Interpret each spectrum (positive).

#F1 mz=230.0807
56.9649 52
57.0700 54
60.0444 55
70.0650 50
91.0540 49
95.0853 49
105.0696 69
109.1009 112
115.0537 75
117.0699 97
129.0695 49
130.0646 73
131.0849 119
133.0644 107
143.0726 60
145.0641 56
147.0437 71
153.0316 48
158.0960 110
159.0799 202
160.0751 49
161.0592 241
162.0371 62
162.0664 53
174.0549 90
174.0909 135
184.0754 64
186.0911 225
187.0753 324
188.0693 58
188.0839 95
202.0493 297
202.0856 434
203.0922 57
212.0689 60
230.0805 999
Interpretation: Ion formula C13H12NO3+; adduct and structure open. May be an in-source fragment. Confidence 0.99. Observed at 2.0 min.
Peak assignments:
- 230.0805: C13H12NO3+ (precursor)
- 202.0856: C12H12NO2+
- 202.0493: C11H8NO3+
- 188.0693: C11H10NO2+
- 187.0753: C12H11O2+
- 186.0911: C12H12NO+
- 184.0754: C12H10NO+
- 174.0909: C11H12NO+
- 174.0549: C10H8NO2+
- 162.0664: C10H10O2+•
- 161.0592: C10H9O2+
- 160.0751: C10H10NO+
- 159.0799: C11H11O+
- 158.0960: C11H12N+
- 147.0437: C9H7O2+
- 145.0641: C10H9O+
- 143.0726: C10H9N+•
- 133.0644: C9H9O+
- 131.0849: C10H11+
- 130.0646: C9H8N+
- 129.0695: C10H9+
- 117.0699: C9H9+
- 115.0537: C9H7+
- 105.0696: C8H9+
- 91.0540: C7H7+
- 60.0444: C2H6NO+

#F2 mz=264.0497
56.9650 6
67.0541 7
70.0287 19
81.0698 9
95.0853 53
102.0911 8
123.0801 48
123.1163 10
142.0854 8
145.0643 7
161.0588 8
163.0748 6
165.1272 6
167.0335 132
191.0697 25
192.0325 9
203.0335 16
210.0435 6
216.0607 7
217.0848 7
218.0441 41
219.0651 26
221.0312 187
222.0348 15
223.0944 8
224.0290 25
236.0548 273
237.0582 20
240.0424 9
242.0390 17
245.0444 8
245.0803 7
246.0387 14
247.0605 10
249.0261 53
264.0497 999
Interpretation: Likely formula C12H9NO6 ([M+H]+, ion C12H10NO6+). Confidence 0.96. Observed at 3.2 min.
Peak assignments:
- 264.0497: C12H10NO6+ (precursor)
- 249.0261: C11H7NO6+•
- 246.0387: C12H8NO5+
- 236.0548: C11H10NO5+
- 221.0312: C10H7NO5+•
- 218.0441: C11H8NO4+
- 203.0335: C11H7O4+
- 167.0335: C8H7O4+
- 70.0287: C3H4NO+

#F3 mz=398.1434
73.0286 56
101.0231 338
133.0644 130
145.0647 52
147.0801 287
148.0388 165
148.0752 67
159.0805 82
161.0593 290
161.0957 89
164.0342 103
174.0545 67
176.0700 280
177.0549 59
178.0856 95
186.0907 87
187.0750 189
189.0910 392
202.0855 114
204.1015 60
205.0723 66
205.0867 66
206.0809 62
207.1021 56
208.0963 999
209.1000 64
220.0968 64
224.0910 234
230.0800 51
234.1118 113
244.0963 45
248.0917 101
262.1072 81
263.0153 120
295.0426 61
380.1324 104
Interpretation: Ion formula C18H24NO9+; adduct and structure open. Confidence 0.99. Observed at 2.5 min.
Peak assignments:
- 380.1324: C18H22NO8+
- 262.1072: C14H16NO4+
- 248.0917: C13H14NO4+
- 244.0963: C14H14NO3+
- 234.1118: C13H16NO3+
- 230.0800: C13H12NO3+
- 224.0910: C11H14NO4+
- 220.0968: C12H14NO3+
- 208.0963: C11H14NO3+
- 207.1021: C12H15O3+
- 206.0809: C11H12NO3+
- 204.1015: C12H14NO2+
- 202.0855: C12H12NO2+
- 189.0910: C12H13O2+
- 187.0750: C12H11O2+
- 186.0907: C12H12NO+
- 178.0856: C10H12NO2+
- 177.0549: C10H9O3+
- 176.0700: C10H10NO2+
- 174.0545: C10H8NO2+
- 164.0342: C8H6NO3+
- 161.0957: C11H13O+
- 161.0593: C10H9O2+
- 159.0805: C11H11O+
- 148.0752: C9H10NO+
- 148.0388: C8H6NO2+
- 147.0801: C10H11O+
- 145.0647: C10H9O+
- 133.0644: C9H9O+
- 101.0231: C4H5O3+
- 73.0286: C3H5O2+

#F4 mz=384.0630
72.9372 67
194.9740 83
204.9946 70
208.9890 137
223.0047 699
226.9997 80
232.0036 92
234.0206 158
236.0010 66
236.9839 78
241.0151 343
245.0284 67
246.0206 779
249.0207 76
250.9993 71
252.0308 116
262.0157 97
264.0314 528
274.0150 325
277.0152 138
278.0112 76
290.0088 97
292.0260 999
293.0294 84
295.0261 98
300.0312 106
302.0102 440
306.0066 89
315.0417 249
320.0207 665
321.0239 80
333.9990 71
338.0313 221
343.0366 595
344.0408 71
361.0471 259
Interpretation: Unassigned. Observed at 2.5 min.

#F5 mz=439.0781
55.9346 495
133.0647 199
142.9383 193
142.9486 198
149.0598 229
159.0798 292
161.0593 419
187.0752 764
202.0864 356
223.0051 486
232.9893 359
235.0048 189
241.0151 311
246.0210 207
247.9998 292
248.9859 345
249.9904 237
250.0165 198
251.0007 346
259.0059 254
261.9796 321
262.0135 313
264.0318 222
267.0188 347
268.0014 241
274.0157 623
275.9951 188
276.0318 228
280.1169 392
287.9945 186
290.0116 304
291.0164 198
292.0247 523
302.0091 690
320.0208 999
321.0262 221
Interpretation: No annotation. Observed at 0.9 min.

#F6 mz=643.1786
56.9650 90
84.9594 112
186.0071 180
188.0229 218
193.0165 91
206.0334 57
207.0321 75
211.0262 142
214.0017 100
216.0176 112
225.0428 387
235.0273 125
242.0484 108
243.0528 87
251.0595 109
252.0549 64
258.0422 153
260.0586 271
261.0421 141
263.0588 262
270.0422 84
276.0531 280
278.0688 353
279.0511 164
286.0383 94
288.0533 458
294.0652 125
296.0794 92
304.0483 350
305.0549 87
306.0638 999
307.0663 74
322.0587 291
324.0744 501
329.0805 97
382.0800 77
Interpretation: No annotation. Observed at 2.3 min.

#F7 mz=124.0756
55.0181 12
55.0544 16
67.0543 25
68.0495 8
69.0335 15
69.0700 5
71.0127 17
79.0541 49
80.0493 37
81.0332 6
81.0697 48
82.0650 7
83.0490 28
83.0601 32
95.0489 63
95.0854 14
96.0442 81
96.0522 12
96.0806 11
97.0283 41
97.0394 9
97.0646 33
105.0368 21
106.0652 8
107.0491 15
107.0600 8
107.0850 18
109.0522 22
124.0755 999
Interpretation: Ion formula C7H10NO+; adduct and structure open. Confidence 0.97. Observed at 0.4 min.
Peak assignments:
- 124.0755: C7H10NO+ (precursor)
- 109.0522: C6H7NO+•
- 107.0491: C7H7O+
- 106.0652: C7H8N+
- 97.0646: C6H9O+
- 96.0806: C6H10N+
- 96.0442: C5H6NO+
- 95.0489: C6H7O+
- 83.0490: C5H7O+
- 82.0650: C5H8N+
- 81.0697: C6H9+
- 81.0332: C5H5O+
- 80.0493: C5H6N+
- 79.0541: C6H7+
- 69.0700: C5H9+
- 69.0335: C4H5O+
- 68.0495: C4H6N+
- 67.0543: C5H7+
- 55.0544: C4H7+
- 55.0181: C3H3O+

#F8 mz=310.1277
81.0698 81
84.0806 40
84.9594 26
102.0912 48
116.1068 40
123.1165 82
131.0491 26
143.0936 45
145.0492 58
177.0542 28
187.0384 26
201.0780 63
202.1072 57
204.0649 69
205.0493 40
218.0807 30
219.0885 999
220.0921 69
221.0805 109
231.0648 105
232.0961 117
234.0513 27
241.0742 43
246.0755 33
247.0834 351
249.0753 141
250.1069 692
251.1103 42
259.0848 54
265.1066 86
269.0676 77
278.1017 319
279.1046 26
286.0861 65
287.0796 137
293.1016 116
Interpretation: Ion formula C15H20NO6+; adduct and structure open. Confidence 0.99. Observed at 3.1 min.
Peak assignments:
- 293.1016: C15H17O6+
- 278.1017: C14H16NO5+
- 265.1066: C14H17O5+
- 250.1069: C13H16NO4+
- 249.0753: C13H13O5+
- 247.0834: C13H13NO4+•
- 232.0961: C13H14NO3+
- 231.0648: C13H11O4+
- 221.0805: C12H13O4+
- 219.0885: C12H13NO3+•
- 204.0649: C11H10NO3+
- 202.1072: C9H16NO4+
- 145.0492: C6H9O4+
- 123.1165: C9H15+
- 116.1068: C6H14NO+
- 102.0912: C5H12NO+
- 81.0698: C6H9+

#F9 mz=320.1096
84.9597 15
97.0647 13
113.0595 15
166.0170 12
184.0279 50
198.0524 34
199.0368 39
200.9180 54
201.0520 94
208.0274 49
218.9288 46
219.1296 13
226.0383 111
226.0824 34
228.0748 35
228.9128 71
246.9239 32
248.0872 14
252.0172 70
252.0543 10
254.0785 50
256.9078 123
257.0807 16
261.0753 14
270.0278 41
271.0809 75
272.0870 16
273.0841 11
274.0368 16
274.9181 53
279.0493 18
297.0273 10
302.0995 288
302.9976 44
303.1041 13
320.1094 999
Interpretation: Likely formula C14H19NO6 ([M+Na]+, ion C14H19NNaO6+). Confidence 0.90. Observed at 1.4 min.
Ranked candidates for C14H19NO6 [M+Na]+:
- 18% CC=CC1C=CC(=O)C(O)C12C(=O)N(OC)C(C)(O)C2O
- 82% other
Peak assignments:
- 320.1094: C14H19NNaO6+ (precursor)
- 302.0995: C14H17NNaO5+
- 261.0753: C14H13O5+
- 228.0748: C12H13NaO3+•
- 226.0824: C12H13NNaO2+
- 201.0520: C10H10NaO3+
- 199.0368: C10H8NaO3+
- 198.0524: C10H9NNaO2+
- 113.0595: C6H9O2+
- 97.0647: C6H9O+

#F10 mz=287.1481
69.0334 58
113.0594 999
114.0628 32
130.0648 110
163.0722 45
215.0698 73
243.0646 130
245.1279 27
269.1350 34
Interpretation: Ion formula C14H23O6+; adduct and structure open. Another ion of the same compound would help confirm this. Confidence 0.98. Observed at 3.4 min.
Peak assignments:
- 113.0594: C6H9O2+
- 69.0334: C4H5O+

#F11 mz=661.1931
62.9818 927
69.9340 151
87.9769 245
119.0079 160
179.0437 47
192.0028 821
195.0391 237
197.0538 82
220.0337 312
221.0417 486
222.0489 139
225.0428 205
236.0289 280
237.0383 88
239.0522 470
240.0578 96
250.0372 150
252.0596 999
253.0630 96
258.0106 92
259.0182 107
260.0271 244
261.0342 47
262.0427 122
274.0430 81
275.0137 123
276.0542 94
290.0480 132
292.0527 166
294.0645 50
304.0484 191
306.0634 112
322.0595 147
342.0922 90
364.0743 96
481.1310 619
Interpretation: No confident match or formula. Observed at 2.1 min.

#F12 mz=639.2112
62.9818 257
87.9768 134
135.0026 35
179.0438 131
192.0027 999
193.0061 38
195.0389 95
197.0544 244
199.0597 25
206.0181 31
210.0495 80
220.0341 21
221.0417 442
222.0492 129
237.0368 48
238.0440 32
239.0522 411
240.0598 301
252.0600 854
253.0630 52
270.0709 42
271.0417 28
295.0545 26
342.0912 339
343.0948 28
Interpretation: No annotation. Observed at 2.2 min.

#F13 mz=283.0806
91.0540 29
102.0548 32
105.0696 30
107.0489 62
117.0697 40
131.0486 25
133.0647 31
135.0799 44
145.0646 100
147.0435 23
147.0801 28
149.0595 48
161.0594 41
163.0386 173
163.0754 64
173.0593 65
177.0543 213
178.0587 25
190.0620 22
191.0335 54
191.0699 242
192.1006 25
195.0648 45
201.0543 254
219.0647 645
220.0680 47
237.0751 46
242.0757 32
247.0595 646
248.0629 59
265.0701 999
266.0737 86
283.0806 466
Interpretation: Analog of Dihydrocitrinone (Cc1c(O)c(C(=O)O)c(O)c2c1C(C)C(C)OC2=O); mass difference +15.9949, +O. (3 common, 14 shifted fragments) Ion C13H15O7+, neutral C13H14O7. The scaffold is a hypothesis. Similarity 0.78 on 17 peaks. Observed at 2.8 min.
Peak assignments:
- 283.0806: C13H15O7+ (precursor)
- 265.0701: C13H13O6+
- 247.0595: C13H11O5+
- 237.0751: C12H13O5+
- 219.0647: C12H11O4+
- 191.0699: C11H11O3+
- 191.0335: C10H7O4+
- 177.0543: C10H9O3+
- 173.0593: C11H9O2+
- 163.0754: C10H11O2+
- 161.0594: C10H9O2+
- 149.0595: C9H9O2+
- 147.0801: C10H11O+
- 147.0435: C9H7O2+
- 145.0646: C10H9O+
- 135.0799: C9H11O+
- 133.0647: C9H9O+
- 131.0486: C9H7O+
- 117.0697: C9H9+
- 107.0489: C7H7O+
- 105.0696: C8H9+
- 91.0540: C7H7+

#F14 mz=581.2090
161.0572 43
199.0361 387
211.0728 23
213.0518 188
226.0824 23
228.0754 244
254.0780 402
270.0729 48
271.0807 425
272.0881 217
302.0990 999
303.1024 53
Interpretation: Ion formula C28H34N2NaO10+; adduct and structure open. Another ion of the same compound would help confirm this. Confidence 0.91. Observed at 2.5 min.
Peak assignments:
- 302.0990: C14H17NNaO5+
- 272.0881: C13H15NNaO4+
- 271.0807: C12H15O7+
- 270.0729: C13H13NNaO4+
- 254.0780: C13H13NNaO3+
- 228.0754: C12H13NaO3+•
- 213.0518: C11H10NaO3+
- 199.0361: C10H8NaO3+
- 161.0572: C8H10NaO2+

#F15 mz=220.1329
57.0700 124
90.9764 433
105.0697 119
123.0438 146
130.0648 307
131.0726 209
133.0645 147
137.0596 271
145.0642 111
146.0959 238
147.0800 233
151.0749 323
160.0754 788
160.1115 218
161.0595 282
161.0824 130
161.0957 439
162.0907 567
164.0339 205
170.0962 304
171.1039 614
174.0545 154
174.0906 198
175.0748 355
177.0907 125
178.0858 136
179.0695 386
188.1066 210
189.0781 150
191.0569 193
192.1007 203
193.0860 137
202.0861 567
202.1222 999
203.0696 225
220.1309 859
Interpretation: Ion formula C13H18NO2+; adduct and structure open. May be an in-source fragment. Confidence 0.99. Observed at 1.2 min.
Peak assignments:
- 220.1309: C13H18NO2+ (precursor)
- 202.1222: C13H16NO+
- 192.1007: C11H14NO2+
- 188.1066: C12H14NO+
- 178.0858: C10H12NO2+
- 177.0907: C11H13O2+
- 175.0748: C11H11O2+
- 174.0906: C11H12NO+
- 171.1039: C12H13N+•
- 170.0962: C12H12N+
- 162.0907: C10H12NO+
- 161.0957: C11H13O+
- 161.0824: C10H11NO+•
- 161.0595: C10H9O2+
- 160.1115: C11H14N+
- 160.0754: C10H10NO+
- 151.0749: C9H11O2+
- 147.0800: C10H11O+
- 146.0959: C10H12N+
- 145.0642: C10H9O+
- 137.0596: C8H9O2+
- 133.0645: C9H9O+
- 131.0726: C9H9N+•
- 130.0648: C9H8N+
- 123.0438: C7H7O2+
- 105.0697: C8H9+
- 57.0700: C4H9+

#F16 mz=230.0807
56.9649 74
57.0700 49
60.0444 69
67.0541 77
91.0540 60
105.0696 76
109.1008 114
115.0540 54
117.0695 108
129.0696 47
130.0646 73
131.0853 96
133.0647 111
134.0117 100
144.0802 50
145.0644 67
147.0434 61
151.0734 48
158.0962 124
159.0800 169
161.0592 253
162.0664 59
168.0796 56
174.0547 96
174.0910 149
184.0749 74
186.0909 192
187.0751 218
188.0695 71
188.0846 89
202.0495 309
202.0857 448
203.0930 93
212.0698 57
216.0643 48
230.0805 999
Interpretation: Ion formula C13H12NO3+; adduct and structure open. May be an in-source fragment. Confidence 0.99. Observed at 2.3 min.
Peak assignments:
- 230.0805: C13H12NO3+ (precursor)
- 216.0643: C12H10NO3+
- 212.0698: C13H10NO2+
- 202.0857: C12H12NO2+
- 202.0495: C11H8NO3+
- 188.0695: C11H10NO2+
- 187.0751: C12H11O2+
- 186.0909: C12H12NO+
- 184.0749: C12H10NO+
- 174.0910: C11H12NO+
- 174.0547: C10H8NO2+
- 168.0796: C12H10N+
- 162.0664: C10H10O2+•
- 161.0592: C10H9O2+
- 159.0800: C11H11O+
- 158.0962: C11H12N+
- 147.0434: C9H7O2+
- 145.0644: C10H9O+
- 144.0802: C10H10N+
- 133.0647: C9H9O+
- 131.0853: C10H11+
- 130.0646: C9H8N+
- 129.0696: C10H9+
- 117.0695: C9H9+
- 115.0540: C9H7+
- 105.0696: C8H9+
- 91.0540: C7H7+
- 67.0541: C5H7+
- 60.0444: C2H6NO+

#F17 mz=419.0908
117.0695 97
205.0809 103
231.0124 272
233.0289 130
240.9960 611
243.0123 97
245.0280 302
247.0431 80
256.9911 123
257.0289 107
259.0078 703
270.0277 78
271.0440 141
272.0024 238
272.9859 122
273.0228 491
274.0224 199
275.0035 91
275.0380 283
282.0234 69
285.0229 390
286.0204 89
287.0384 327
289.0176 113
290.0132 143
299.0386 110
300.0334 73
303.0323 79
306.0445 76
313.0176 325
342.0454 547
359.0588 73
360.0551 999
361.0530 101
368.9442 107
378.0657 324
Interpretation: Unassigned. Observed at 1.1 min.

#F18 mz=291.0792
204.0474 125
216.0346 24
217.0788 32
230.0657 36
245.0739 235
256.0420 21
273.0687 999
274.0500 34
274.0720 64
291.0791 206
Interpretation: Ion formula C14H15N2O3S+; adduct and structure open. Confidence 0.95. Observed at 2.9 min.
Peak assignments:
- 291.0791: C14H15N2O3S+ (precursor)
- 273.0687: C14H13N2O2S+
- 245.0739: C13H13N2OS+
- 204.0474: C11H10NOS+

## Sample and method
Species: Alternaria
Acquired on: Q Exactive
Study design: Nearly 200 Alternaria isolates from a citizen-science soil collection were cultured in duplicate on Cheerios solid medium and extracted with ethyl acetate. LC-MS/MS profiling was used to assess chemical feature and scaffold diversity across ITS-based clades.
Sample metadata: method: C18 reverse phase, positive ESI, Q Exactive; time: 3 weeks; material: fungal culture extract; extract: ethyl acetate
Title: Chemical and Genetic Fungal Diversity
Accession: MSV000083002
